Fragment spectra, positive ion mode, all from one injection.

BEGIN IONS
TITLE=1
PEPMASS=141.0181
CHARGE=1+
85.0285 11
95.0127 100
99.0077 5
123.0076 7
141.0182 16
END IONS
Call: Ion formula C6H5O4+; adduct and structure open. Elutes at 2.1 min.
Peaks: m/z 85.0285 C4H5O2+; m/z 95.0127 C5H3O2+; m/z 99.0077 C4H3O3+; m/z 141.0182 C6H5O4+ (precursor)

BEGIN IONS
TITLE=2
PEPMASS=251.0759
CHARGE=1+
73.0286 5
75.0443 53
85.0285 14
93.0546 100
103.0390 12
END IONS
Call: Ion formula probably C9H15O8+. Elutes at 2.1 min.
Peaks: m/z 73.0286 C3H5O2+; m/z 75.0443 C3H7O2+; m/z 85.0285 C4H5O2+; m/z 93.0546 C3H9O3+; m/z 103.0390 C4H7O3+
Possible structures for C9H14O8 [M+H]+ (probability): 0.19 O=C1OC(C(O)CO)C(OCC(O)CO)=C1O; 0.12 O=C1OC(C(O)CO)C(O)=C1OCC(O)CO; 0.05 O=C1OC(C(CO)OCC(O)CO)C(O)=C1O; 0.64 not listed

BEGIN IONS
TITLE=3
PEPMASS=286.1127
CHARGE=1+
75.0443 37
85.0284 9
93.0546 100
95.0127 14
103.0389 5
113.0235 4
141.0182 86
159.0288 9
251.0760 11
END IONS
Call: Likely formula C9H16O9 ([M+NH4]+, ion C9H20NO9+). Elutes at 2.1 min.
Peaks: m/z 75.0443 C3H7O2+; m/z 85.0284 C4H5O2+; m/z 93.0546 C3H9O3+; m/z 95.0127 C5H3O2+; m/z 103.0389 C4H7O3+; m/z 113.0235 C5H5O3+; m/z 141.0182 C6H5O4+; m/z 159.0288 C6H7O5+; m/z 251.0760 C9H15O8+

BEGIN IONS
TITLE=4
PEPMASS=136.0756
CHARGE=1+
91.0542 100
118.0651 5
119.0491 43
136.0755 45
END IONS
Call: Ion formula C8H10NO+; adduct and structure open. May be an in-source fragment. Elutes at 2.1 min.
Peaks: m/z 91.0542 C7H7+; m/z 118.0651 C8H8N+; m/z 119.0491 C8H7O+; m/z 136.0755 C8H10NO+ (precursor)

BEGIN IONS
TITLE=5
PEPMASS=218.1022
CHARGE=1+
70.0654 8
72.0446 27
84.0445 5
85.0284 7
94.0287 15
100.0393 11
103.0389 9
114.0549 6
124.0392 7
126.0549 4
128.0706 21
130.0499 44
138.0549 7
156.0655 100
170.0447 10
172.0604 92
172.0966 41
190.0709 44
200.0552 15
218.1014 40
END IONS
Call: Likely formula C9H15NO5 ([M+H]+, ion C9H16NO5+). Class: Carboxylic acids and derivatives. Elutes at 2.1 min.
Peaks: m/z 70.0654 C4H8N+; m/z 72.0446 C3H6NO+; m/z 84.0445 C4H6NO+; m/z 85.0284 C4H5O2+; m/z 94.0287 C5H4NO+; m/z 100.0393 C4H6NO2+; m/z 103.0389 C4H7O3+; m/z 114.0549 C5H8NO2+; m/z 124.0392 C6H6NO2+; m/z 126.0549 C6H8NO2+; m/z 128.0706 C6H10NO2+; m/z 130.0499 C5H8NO3+; m/z 138.0549 C7H8NO2+; m/z 156.0655 C7H10NO3+; m/z 170.0447 C7H8NO4+; m/z 172.0604 C7H10NO4+; m/z 172.0966 C8H14NO3+; m/z 190.0709 C7H12NO5+; m/z 218.1014 C9H16NO5+ (precursor)
Possible structures for C9H15NO5 [M+H]+ (probability): 0.09 CC(O)C(C(=O)O)N1CCCC1C(=O)O (in silico); 0.04 O=C(O)C(O)CCN1CCCC1C(=O)O (in silico); 0.87 not listed

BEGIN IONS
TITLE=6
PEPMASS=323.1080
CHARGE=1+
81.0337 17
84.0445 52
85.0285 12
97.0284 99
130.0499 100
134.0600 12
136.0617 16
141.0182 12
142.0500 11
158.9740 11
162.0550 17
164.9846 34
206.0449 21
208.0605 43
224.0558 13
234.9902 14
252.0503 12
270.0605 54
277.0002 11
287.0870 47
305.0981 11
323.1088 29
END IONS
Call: Likely formula C11H18N2O9 ([M+H]+, ion C11H19N2O9+). Class: Carboxylic acids and derivatives. Elutes at 2.1 min.
Peaks: m/z 81.0337 C5H5O+; m/z 84.0445 C4H6NO+; m/z 85.0285 C4H5O2+; m/z 97.0284 C5H5O2+; m/z 130.0499 C5H8NO3+; m/z 134.0600 C8H8NO+; m/z 141.0182 C6H5O4+; m/z 142.0500 C6H8NO3+; m/z 162.0550 C9H8NO2+; m/z 206.0449 C10H8NO4+; m/z 208.0605 C10H10NO4+; m/z 224.0558 C10H10NO5+; m/z 252.0503 C11H10NO6+; m/z 270.0605 C11H12NO7+; m/z 287.0870 C11H15N2O7+; m/z 305.0981 C11H17N2O8+; m/z 323.1088 C11H19N2O9+ (precursor)

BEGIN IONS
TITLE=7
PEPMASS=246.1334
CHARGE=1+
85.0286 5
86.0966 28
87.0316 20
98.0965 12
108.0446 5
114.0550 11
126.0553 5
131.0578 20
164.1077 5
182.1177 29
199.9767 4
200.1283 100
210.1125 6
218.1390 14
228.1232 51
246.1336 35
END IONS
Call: Ion formula C11H20NO5+; adduct and structure open. Class: Carboxylic acids and derivatives. Elutes at 2.2 min.
Peaks: m/z 85.0286 C4H5O2+; m/z 86.0966 C5H12N+; m/z 98.0965 C6H12N+; m/z 108.0446 C6H6NO+; m/z 114.0550 C5H8NO2+; m/z 126.0553 C6H8NO2+; m/z 164.1077 C10H14NO+; m/z 182.1177 C10H16NO2+; m/z 200.1283 C10H18NO3+; m/z 210.1125 C11H16NO3+; m/z 218.1390 C10H20NO4+; m/z 228.1232 C11H18NO4+; m/z 246.1336 C11H20NO5+ (precursor)

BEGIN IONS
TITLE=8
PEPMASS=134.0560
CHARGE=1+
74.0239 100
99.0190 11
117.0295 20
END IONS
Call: Ion formula C3H8N3O3+; adduct and structure open. Elutes at 2.2 min.
Peaks: m/z 74.0239 C2H4NO2+; m/z 99.0190 C3H3N2O2+; m/z 117.0295 C3H5N2O3+

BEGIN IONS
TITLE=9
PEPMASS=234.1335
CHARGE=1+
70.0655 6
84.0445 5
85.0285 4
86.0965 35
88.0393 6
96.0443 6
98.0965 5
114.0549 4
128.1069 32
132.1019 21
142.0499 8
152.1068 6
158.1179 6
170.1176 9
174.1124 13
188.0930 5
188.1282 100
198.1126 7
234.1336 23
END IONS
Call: Likely formula C10H19NO5 ([M+H]+, ion C10H20NO5+). Class: Carboxylic acids and derivatives. Elutes at 2.3 min.
Peaks: m/z 70.0655 C4H8N+; m/z 84.0445 C4H6NO+; m/z 85.0285 C4H5O2+; m/z 86.0965 C5H12N+; m/z 88.0393 C3H6NO2+; m/z 96.0443 C5H6NO+; m/z 98.0965 C6H12N+; m/z 114.0549 C5H8NO2+; m/z 128.1069 C7H14NO+; m/z 132.1019 C6H14NO2+; m/z 152.1068 C9H14NO+; m/z 158.1179 C8H16NO2+; m/z 170.1176 C9H16NO2+; m/z 174.1124 C8H16NO3+; m/z 188.1282 C9H18NO3+; m/z 198.1126 C10H16NO3+; m/z 234.1336 C10H20NO5+ (precursor)
Possible structures for C10H19NO5 [M+H]+ (probability): 0.16 CC(C)CC(NCC(O)CC(=O)O)C(=O)O (in silico); 0.11 CC(C)CC(NCCC(O)C(=O)O)C(=O)O; 0.73 not listed

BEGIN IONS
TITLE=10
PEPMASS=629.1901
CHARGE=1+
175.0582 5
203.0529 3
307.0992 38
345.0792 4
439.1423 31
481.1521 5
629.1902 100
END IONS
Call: Likely formula C22H38O19 ([M+Na]+, ion C22H38NaO19+). Class: Organooxygen compounds. Elutes at 2.3 min.
Peaks: m/z 175.0582 C5H12NaO5+; m/z 203.0529 C6H12NaO6+; m/z 307.0992 C10H20NaO9+; m/z 345.0792 C12H18NaO10+; m/z 439.1423 C15H28NaO13+; m/z 481.1521 C17H30NaO14+; m/z 629.1902 C22H38NaO19+ (precursor)
Possible structures for C22H38O19 [M+Na]+ (probability): 0.45 COC1C(C(=O)O)OC(OC2C(OC3COC(OC(CO)C(O)C(O)CO)C(O)C3O)OCC(O)C2O)C(O)C1O; 0.55 not listed

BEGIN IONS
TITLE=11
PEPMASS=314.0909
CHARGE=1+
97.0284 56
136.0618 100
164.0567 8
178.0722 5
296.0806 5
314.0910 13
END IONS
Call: [M+H]+, C11H15N5O4S, CS(=O)CC1OC(n2cnc3c(N)ncnc32)C(O)C1O, 5'-Deoxy-5'-(methylsulfinyl)adenosine [level 2]. Belongs to Nucleosides, nucleotides, and analogues > 5'-deoxyribonucleosides. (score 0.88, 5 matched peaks). Elutes at 2.3 min.
Peaks: m/z 97.0284 C5H5O2+; m/z 136.0618 C5H6N5+ protonated adenine; m/z 164.0567 C6H6N5O+; m/z 178.0722 C7H8N5O+; m/z 314.0910 C11H16N5O4S+ (precursor)

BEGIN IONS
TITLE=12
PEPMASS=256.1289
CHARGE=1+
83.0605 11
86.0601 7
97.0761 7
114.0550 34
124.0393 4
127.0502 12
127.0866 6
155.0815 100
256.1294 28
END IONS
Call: Ion formula C11H18N3O4+; adduct and structure open. Class: Carboxylic acids and derivatives. Elutes at 2.3 min.
Peaks: m/z 83.0605 C4H7N2+; m/z 86.0601 C4H8NO+; m/z 97.0761 C5H9N2+; m/z 114.0550 C5H8NO2+; m/z 124.0393 C6H6NO2+; m/z 127.0502 C5H7N2O2+; m/z 127.0866 C6H11N2O+; m/z 155.0815 C7H11N2O2+; m/z 256.1294 C11H18N3O4+ (precursor)

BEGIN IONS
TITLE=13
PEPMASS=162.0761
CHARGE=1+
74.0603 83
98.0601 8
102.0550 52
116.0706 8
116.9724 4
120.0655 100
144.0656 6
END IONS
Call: Likely formula C6H11NO4 ([M+H]+, ion C6H12NO4+). Class: Carboxylic acids and derivatives. Elutes at 2.3 min.
Peaks: m/z 74.0603 C3H8NO+; m/z 98.0601 C5H8NO+; m/z 102.0550 C4H8NO2+; m/z 116.0706 C5H10NO2+; m/z 120.0655 C4H10NO3+; m/z 144.0656 C6H10NO3+
Possible structures for C6H11NO4 [M+H]+ (probability): 0.35 N-acetyl-threonine, CC(=O)NC(C(=O)O)C(C)O; 0.65 not listed

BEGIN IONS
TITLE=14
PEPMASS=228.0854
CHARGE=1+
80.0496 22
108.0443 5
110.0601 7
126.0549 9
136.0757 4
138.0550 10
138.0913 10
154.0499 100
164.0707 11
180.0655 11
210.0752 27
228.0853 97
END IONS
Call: Ion formula C10H14NO5+; adduct and structure open. Elutes at 2.4 min.
Peaks: m/z 80.0496 C5H6N+; m/z 108.0443 C6H6NO+; m/z 110.0601 C6H8NO+; m/z 126.0549 C6H8NO2+; m/z 136.0757 C8H10NO+; m/z 138.0550 C7H8NO2+; m/z 138.0913 C8H12NO+; m/z 154.0499 C7H8NO3+; m/z 164.0707 C9H10NO2+; m/z 180.0655 C9H10NO3+; m/z 210.0752 C10H12NO4+; m/z 228.0853 C10H14NO5+ (precursor)

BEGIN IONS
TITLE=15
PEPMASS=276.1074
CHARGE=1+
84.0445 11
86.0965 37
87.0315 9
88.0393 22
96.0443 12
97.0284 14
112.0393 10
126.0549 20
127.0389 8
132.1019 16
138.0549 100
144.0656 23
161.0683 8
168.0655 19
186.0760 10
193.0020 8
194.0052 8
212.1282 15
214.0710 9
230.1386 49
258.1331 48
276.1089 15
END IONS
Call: Ion formula C11H18NO7+; adduct and structure open. Elutes at 2.5 min.
Peaks: m/z 84.0445 C4H6NO+; m/z 86.0965 C5H12N+; m/z 88.0393 C3H6NO2+; m/z 96.0443 C5H6NO+; m/z 97.0284 C5H5O2+; m/z 112.0393 C5H6NO2+; m/z 126.0549 C6H8NO2+; m/z 127.0389 C6H7O3+; m/z 132.1019 C6H14NO2+; m/z 138.0549 C7H8NO2+; m/z 144.0656 C6H10NO3+; m/z 168.0655 C8H10NO3+; m/z 186.0760 C8H12NO4+; m/z 214.0710 C9H12NO5+; m/z 276.1089 C11H18NO7+ (precursor)
Possible structures (probability): 0.18 CC(O)=NC1C2OCC(O2)C(O)C1OC(C)C(=O)O as [M+H]+; 0.16 N-Acetylmuramic Acid, CC(=O)NC1C(O)OC(CO)C(O)C1OC(C)C(=O)O as [M+H-H2O]+; 0.66 not listed

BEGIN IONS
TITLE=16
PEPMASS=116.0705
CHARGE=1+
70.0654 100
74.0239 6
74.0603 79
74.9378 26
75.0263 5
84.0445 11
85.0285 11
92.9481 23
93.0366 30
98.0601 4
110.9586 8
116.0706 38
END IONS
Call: Likely formula C5H9NO2 ([M+H]+, ion C5H10NO2+). Elutes at 2.5 min.
Peaks: m/z 70.0654 C4H8N+; m/z 74.0239 C2H4NO2+; m/z 74.0603 C3H8NO+; m/z 84.0445 C4H6NO+; m/z 85.0285 C4H5O2+; m/z 98.0601 C5H8NO+; m/z 116.0706 C5H10NO2+ (precursor)
Possible structures for C5H9NO2 [M+H]+ (probability): 0.19 Proline, O=C(O)C1CCCN1; 0.81 not listed

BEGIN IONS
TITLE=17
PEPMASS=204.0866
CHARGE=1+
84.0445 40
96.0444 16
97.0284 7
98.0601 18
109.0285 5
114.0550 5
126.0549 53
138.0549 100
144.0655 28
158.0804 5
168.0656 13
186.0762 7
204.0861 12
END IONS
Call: C8H15NO6, seen as [M+H-H2O]+. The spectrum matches N-acetylglucosamine, CC(=O)NC1C(O)OC(CO)C(O)C1O (MSI level 2). Could also be N-Acetyl-D-Mannosamine (CC(O)=NC(C=O)C(O)C(O)C(O)CO). (Organooxygen compounds). Elutes at 2.6 min.
Peaks: m/z 84.0445 C4H6NO+; m/z 96.0444 C5H6NO+; m/z 97.0284 C5H5O2+; m/z 98.0601 C5H8NO+; m/z 109.0285 C6H5O2+; m/z 114.0550 C5H8NO2+; m/z 126.0549 C6H8NO2+; m/z 138.0549 C7H8NO2+; m/z 144.0655 C6H10NO3+; m/z 168.0656 C8H10NO3+; m/z 186.0762 C8H12NO4+; m/z 204.0861 C8H14NO5+ (precursor)

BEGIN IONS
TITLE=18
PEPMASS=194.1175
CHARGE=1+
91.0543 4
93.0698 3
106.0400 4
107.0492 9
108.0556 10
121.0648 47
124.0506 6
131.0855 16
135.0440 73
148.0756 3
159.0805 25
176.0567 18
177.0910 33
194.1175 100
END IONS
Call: Ion formula C11H16NO2+; adduct and structure open. Elutes at 2.6 min.
Peaks: m/z 91.0543 C7H7+; m/z 93.0698 C7H9+; m/z 107.0492 C7H7O+; m/z 121.0648 C8H9O+; m/z 131.0855 C10H11+; m/z 135.0440 C8H7O2+; m/z 148.0756 C9H10NO+; m/z 159.0805 C11H11O+; m/z 177.0910 C11H13O2+; m/z 194.1175 C11H16NO2+ (precursor)

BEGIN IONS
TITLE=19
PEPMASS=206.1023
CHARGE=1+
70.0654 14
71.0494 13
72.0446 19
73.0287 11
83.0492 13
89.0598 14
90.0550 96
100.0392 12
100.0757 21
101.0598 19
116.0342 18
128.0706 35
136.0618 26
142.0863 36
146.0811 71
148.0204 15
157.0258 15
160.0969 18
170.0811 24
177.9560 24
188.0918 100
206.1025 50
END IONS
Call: Likely formula C8H15NO5 ([M+H]+, ion C8H16NO5+). Elutes at 2.6 min.
Peaks: m/z 70.0654 C4H8N+; m/z 71.0494 C4H7O+; m/z 72.0446 C3H6NO+; m/z 73.0287 C3H5O2+; m/z 83.0492 C5H7O+; m/z 89.0598 C4H9O2+; m/z 90.0550 C3H8NO2+; m/z 100.0392 C4H6NO2+; m/z 100.0757 C5H10NO+; m/z 101.0598 C5H9O2+; m/z 116.0342 C4H6NO3+; m/z 128.0706 C6H10NO2+; m/z 142.0863 C7H12NO2+; m/z 146.0811 C6H12NO3+; m/z 160.0969 C7H14NO3+; m/z 170.0811 C8H12NO3+; m/z 188.0918 C8H14NO4+; m/z 206.1025 C8H16NO5+ (precursor)
Possible structures for C8H15NO5 [M+H]+ (probability): 0.36 3-[(2,3-dihydroxy-3-methylbutanoyl)amino]propanoic acid, CC(C)(O)C(O)C(=O)NCCC(=O)O; 0.64 not listed

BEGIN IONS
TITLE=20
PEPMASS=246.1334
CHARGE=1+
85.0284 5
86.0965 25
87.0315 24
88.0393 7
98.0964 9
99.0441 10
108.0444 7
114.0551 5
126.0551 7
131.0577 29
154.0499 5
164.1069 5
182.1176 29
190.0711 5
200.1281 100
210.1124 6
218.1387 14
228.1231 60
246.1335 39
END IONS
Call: Ion formula C11H20NO5+; adduct and structure open. Class: Carboxylic acids and derivatives. Elutes at 2.6 min.
Peaks: m/z 85.0284 C4H5O2+; m/z 86.0965 C5H12N+; m/z 88.0393 C3H6NO2+; m/z 98.0964 C6H12N+; m/z 99.0441 C5H7O2+; m/z 108.0444 C6H6NO+; m/z 114.0551 C5H8NO2+; m/z 126.0551 C6H8NO2+; m/z 164.1069 C10H14NO+; m/z 182.1176 C10H16NO2+; m/z 190.0711 C7H12NO5+; m/z 200.1281 C10H18NO3+; m/z 210.1124 C11H16NO3+; m/z 218.1387 C10H20NO4+; m/z 228.1231 C11H18NO4+; m/z 246.1335 C11H20NO5+ (precursor)

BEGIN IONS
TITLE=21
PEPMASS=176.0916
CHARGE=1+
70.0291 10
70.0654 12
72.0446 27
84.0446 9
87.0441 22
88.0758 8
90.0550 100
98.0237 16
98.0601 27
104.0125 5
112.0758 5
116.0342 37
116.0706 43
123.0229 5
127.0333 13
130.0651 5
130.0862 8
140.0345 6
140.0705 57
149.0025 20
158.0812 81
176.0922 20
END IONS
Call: Likely formula C7H13NO4 ([M+H]+, ion C7H14NO4+). Elutes at 2.7 min.
Peaks: m/z 70.0291 C3H4NO+; m/z 70.0654 C4H8N+; m/z 72.0446 C3H6NO+; m/z 84.0446 C4H6NO+; m/z 87.0441 C4H7O2+; m/z 88.0758 C4H10NO+; m/z 90.0550 C3H8NO2+; m/z 98.0237 C4H4NO2+; m/z 98.0601 C5H8NO+; m/z 112.0758 C6H10NO+; m/z 116.0342 C4H6NO3+; m/z 116.0706 C5H10NO2+; m/z 130.0862 C6H12NO2+; m/z 140.0705 C7H10NO2+; m/z 158.0812 C7H12NO3+; m/z 176.0922 C7H14NO4+ (precursor)
Possible structures for C7H13NO4 [M+H]+ (probability): 0.20 3-[[(3R)-3-hydroxybutanoyl]amino]propanoic acid, CC(O)CC(=O)NCCC(=O)O (in silico); 0.80 not listed

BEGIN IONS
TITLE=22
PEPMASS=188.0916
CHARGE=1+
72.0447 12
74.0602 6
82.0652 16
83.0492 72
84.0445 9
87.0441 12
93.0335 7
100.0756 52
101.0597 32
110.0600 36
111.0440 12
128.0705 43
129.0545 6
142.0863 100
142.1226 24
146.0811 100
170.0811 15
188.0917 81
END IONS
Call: Ion formula C8H14NO4+; adduct and structure open. Elutes at 2.7 min.
Peaks: m/z 72.0447 C3H6NO+; m/z 74.0602 C3H8NO+; m/z 82.0652 C5H8N+; m/z 83.0492 C5H7O+; m/z 84.0445 C4H6NO+; m/z 87.0441 C4H7O2+; m/z 93.0335 C6H5O+; m/z 100.0756 C5H10NO+; m/z 101.0597 C5H9O2+; m/z 110.0600 C6H8NO+; m/z 111.0440 C6H7O2+; m/z 128.0705 C6H10NO2+; m/z 129.0545 C6H9O3+; m/z 142.0863 C7H12NO2+; m/z 146.0811 C6H12NO3+; m/z 170.0811 C8H12NO3+; m/z 188.0917 C8H14NO4+ (precursor)

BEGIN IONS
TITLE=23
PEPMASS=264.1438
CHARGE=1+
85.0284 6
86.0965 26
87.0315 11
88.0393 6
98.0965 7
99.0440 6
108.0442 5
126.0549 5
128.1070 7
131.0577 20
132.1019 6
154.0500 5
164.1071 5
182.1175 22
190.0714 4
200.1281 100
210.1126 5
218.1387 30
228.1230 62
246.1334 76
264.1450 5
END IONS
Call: Level 3: related to the [M+H]+ ion of a known compound, CC(C)CC(NC(C=O)C(O)C(O)C(O)CO)C(=O)O, with -CH2O (-30.0106 Da). Ion C11H22NO6+, neutral C11H21NO6. The scaffold is a hypothesis. Elutes at 2.7 min.
Peaks: m/z 85.0284 C4H5O2+; m/z 86.0965 C5H12N+; m/z 88.0393 C3H6NO2+; m/z 98.0965 C6H12N+; m/z 99.0440 C5H7O2+; m/z 126.0549 C6H8NO2+; m/z 128.1070 C7H14NO+; m/z 132.1019 C6H14NO2+; m/z 164.1071 C10H14NO+; m/z 182.1175 C10H16NO2+; m/z 190.0714 C7H12NO5+; m/z 200.1281 C10H18NO3+; m/z 210.1126 C11H16NO3+; m/z 218.1387 C10H20NO4+; m/z 228.1230 C11H18NO4+; m/z 246.1334 C11H20NO5+; m/z 264.1450 C11H22NO6+ (precursor)

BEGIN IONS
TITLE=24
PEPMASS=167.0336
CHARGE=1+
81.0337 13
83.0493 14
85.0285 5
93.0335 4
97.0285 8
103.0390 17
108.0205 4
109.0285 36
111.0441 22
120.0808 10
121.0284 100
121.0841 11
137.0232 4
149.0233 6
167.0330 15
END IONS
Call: Ion formula C8H7O4+; adduct and structure open. Elutes at 2.7 min.
Peaks: m/z 81.0337 C5H5O+; m/z 83.0493 C5H7O+; m/z 85.0285 C4H5O2+; m/z 93.0335 C6H5O+; m/z 97.0285 C5H5O2+; m/z 109.0285 C6H5O2+; m/z 111.0441 C6H7O2+; m/z 121.0284 C7H5O2+; m/z 137.0232 C7H5O3+; m/z 149.0233 C8H5O3+; m/z 167.0330 C8H7O4+ (precursor)

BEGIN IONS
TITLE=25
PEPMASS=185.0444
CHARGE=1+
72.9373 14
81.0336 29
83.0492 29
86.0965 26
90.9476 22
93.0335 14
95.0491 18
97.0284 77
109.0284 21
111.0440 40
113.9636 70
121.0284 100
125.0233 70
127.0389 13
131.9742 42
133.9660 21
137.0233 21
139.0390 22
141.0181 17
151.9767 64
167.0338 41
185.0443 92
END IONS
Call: Ion C8H9O5+; neutral C8H8O5, RDBE 5; structure open. Elutes at 2.7 min.
Peaks: m/z 81.0336 C5H5O+; m/z 83.0492 C5H7O+; m/z 93.0335 C6H5O+; m/z 95.0491 C6H7O+; m/z 97.0284 C5H5O2+; m/z 109.0284 C6H5O2+; m/z 111.0440 C6H7O2+; m/z 121.0284 C7H5O2+; m/z 125.0233 C6H5O3+; m/z 127.0389 C6H7O3+; m/z 137.0233 C7H5O3+; m/z 139.0390 C7H7O3+; m/z 141.0181 C6H5O4+; m/z 167.0338 C8H7O4+; m/z 185.0443 C8H9O5+ (precursor)

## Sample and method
Species: Solanum lycopersicum
Instrument: Q Exactive
Material: Leaves
Method: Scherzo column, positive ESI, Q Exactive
Extract: methanol-water (1:1)
Dataset: Tomato Endophyte Positive Mode
